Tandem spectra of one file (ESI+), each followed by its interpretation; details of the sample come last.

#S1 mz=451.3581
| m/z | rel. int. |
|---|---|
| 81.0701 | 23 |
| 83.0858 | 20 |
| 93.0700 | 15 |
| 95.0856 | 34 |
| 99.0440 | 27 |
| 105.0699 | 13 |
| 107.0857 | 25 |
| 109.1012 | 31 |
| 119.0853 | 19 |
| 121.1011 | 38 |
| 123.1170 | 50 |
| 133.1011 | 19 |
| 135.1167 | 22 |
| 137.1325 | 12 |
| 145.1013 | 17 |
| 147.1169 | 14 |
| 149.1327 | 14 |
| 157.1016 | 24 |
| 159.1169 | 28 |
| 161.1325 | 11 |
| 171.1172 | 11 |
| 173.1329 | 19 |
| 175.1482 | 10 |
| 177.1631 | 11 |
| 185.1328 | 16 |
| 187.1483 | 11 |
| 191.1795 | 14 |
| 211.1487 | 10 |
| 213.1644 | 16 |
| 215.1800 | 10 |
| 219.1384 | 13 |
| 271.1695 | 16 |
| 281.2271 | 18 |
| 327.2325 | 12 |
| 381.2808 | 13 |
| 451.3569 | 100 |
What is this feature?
Ion formula C31H47O2+; adduct and structure open. It comes off at 4.9 min.

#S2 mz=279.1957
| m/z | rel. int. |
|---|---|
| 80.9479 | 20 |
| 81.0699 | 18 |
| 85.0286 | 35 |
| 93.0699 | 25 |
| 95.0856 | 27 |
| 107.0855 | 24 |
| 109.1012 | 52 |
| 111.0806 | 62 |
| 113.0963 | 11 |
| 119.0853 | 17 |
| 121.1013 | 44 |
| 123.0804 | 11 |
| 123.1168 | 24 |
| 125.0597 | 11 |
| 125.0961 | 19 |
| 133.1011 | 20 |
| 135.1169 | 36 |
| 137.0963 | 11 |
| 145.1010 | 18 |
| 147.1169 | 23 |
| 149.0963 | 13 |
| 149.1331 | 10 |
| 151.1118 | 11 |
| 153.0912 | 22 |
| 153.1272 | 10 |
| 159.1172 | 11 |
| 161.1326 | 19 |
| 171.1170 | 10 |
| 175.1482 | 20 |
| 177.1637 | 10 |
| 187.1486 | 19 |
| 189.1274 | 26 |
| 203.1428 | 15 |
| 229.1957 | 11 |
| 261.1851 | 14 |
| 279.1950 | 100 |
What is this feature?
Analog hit: 5-hydroxyculmorin | CC1(C)C(O)CCC2(C)C3C(O)CC2(C)C(O)C31 | [M+H-H2O]+ | delta +42.0106 | +C2H2O. Ion formula C17H27O3+. The link is tentative. It comes off at 5.0 min.

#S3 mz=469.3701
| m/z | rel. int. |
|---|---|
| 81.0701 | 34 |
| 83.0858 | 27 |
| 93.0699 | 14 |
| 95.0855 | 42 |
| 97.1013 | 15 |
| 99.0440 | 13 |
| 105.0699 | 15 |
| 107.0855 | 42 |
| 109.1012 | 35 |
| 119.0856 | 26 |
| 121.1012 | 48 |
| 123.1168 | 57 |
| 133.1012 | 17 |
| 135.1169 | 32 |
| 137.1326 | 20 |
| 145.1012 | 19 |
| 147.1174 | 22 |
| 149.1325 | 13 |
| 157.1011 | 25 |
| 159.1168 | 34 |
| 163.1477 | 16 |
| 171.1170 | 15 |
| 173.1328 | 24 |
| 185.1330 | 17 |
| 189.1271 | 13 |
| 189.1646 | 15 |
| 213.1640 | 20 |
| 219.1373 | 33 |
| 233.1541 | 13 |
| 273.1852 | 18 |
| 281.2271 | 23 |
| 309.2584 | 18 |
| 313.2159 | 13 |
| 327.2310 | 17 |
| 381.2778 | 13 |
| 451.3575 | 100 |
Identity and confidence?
C31H49O3+; most likely C31H48O3 as [M+H]+. No structure assigned. It comes off at 4.9 min.

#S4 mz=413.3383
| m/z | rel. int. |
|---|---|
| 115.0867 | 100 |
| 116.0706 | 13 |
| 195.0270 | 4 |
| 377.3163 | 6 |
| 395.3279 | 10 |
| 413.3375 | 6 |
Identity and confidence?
C23H45N2O4+; most likely C23H44N2O4 as [M+H]+. No structure assigned. It comes off at 4.9 min.

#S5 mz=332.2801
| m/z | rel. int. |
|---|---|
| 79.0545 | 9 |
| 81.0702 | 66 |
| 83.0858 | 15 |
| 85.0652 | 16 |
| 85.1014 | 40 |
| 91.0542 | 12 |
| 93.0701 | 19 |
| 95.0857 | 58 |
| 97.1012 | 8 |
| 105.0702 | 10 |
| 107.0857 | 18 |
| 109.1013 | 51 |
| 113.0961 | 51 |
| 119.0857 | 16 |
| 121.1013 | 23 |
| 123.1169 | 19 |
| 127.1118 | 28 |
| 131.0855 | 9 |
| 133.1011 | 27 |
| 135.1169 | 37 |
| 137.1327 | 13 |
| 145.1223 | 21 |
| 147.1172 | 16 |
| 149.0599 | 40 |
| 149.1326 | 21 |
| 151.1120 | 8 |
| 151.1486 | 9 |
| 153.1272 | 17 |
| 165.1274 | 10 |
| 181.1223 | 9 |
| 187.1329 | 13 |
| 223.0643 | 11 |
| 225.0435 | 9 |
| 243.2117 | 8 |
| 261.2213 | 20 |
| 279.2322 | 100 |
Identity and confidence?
C18H38NO4+; most likely C18H34O4 as [M+NH4]+. No structure assigned. It comes off at 5.0 min.

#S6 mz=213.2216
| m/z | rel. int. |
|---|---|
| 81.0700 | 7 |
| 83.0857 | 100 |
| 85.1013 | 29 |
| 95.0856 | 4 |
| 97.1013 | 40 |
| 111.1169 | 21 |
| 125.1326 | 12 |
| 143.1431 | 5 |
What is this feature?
Ion formula C14H29O+; adduct and structure open. It comes off at 4.9 min.

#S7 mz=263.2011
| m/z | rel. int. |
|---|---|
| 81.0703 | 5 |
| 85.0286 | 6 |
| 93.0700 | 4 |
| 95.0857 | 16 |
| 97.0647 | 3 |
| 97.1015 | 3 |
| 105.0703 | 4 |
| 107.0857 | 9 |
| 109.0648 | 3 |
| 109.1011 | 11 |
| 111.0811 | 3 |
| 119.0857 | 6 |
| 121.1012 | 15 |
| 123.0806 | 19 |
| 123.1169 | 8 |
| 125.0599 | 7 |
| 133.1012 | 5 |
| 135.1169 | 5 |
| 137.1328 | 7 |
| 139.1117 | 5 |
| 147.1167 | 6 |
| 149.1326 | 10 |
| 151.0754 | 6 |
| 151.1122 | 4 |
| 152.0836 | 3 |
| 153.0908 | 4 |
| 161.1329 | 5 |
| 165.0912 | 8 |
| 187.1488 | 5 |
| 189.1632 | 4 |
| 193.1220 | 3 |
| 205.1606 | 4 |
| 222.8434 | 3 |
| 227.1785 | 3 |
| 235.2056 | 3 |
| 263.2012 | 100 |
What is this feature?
Ion formula C17H27O2+; adduct and structure open. It comes off at 4.9 min.

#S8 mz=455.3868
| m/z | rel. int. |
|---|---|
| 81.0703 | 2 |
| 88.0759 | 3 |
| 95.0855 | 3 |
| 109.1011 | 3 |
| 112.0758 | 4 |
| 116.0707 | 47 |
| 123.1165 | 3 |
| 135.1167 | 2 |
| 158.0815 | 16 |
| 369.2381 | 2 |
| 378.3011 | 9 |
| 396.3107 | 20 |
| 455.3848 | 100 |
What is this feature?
Ion formula C26H51N2O4+; adduct and structure open. It comes off at 4.9 min.

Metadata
Species: Eutypa lata
Acquired on: Q Exactive
Preparation in this study: Fungal culture extracts analysed by LC-MS on a Q Exactive.
Study design: Untargeted metabolomics of Eutypa lata fungal culture extracts, examining siderophore production with and without added iron. Design compares cultures grown with iron addition to those without.
Extract: culture extract
Study: Fungal siderophores with iron-addition
Keywords: wine, fungus, siderophore, iron
MassIVE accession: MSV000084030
